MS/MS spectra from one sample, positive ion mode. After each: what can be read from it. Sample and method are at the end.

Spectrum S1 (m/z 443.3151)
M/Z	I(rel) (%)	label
59.0499	100	C3H7O+
81.0704	45	C6H9+
95.0858	19	C7H11+
107.0860	20	C8H11+
109.1013	30	C8H13+
117.0912	37	C6H13O2+
135.1169	20	C10H15+
261.1843	32
287.1631	19
289.1791	23
303.1951	17
369.2418	37
407.2950	20	C28H39O2+
425.3045	64
Assignment: Composition C28H43O4+; not identified further. Estimated probability 1.00. tR 728 s.

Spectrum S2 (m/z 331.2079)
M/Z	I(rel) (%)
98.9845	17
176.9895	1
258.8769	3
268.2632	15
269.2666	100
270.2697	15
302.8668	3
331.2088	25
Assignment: Unassigned. tR 642 s.

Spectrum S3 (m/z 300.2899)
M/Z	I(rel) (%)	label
60.0451	53	C2H6NO+
67.0549	4	C5H7+
69.0705	3
81.0704	6	C6H9+
83.0860	3
95.0859	8	C7H11+
109.1015	4	C8H13+
121.1014	4
240.2320	100	C15H30NO+
260.8743	4
264.2681	8
282.2789	50	C18H36NO+
283.2821	5
300.2892	4	precursor
Assignment: Composition C18H38NO2+; not identified further. Estimated probability 1.00. tR 709 s.

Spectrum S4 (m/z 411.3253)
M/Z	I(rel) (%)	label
59.0499	25	C3H7O+
69.0706	20	C5H9+
81.0705	17	C6H9+
95.0859	24	C7H11+
101.0602	19	C5H9O2+
109.1014	31	C8H13+
121.1010	24	C9H13+
147.1165	20	C11H15+
149.1329	24	C11H17+
169.1016	21	C13H13+
171.1167	41	C13H15+
375.3041	20
393.3149	62	C28H41O+
411.3251	100	precursor
Assignment: Composition C28H43O2+; not identified further. Class: Steroids and steroid derivatives. Estimated probability 1.00. tR 640 s.

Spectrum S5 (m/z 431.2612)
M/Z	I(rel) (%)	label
75.0000	1
81.0701	1
86.0969	1
89.0604	1	C4H9O2+
91.0580	1
98.9846	19
139.0153	1
208.9536	2
210.9491	1
344.9744	1
361.0261	1
373.1388	1
421.1330	1
431.2625	100	precursor
Assignment: Composition C20H40NaO8+; not identified further. Another ion of the same compound would help confirm this. Estimated probability 0.91. tR 644 s.

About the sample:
Organism: Bathymodiolus azoricus
Instrument: Q Exactive
Preparation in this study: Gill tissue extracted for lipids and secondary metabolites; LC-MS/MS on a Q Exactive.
Run details: material: gill tissue
Project: Bathymodiolus comp
Accession: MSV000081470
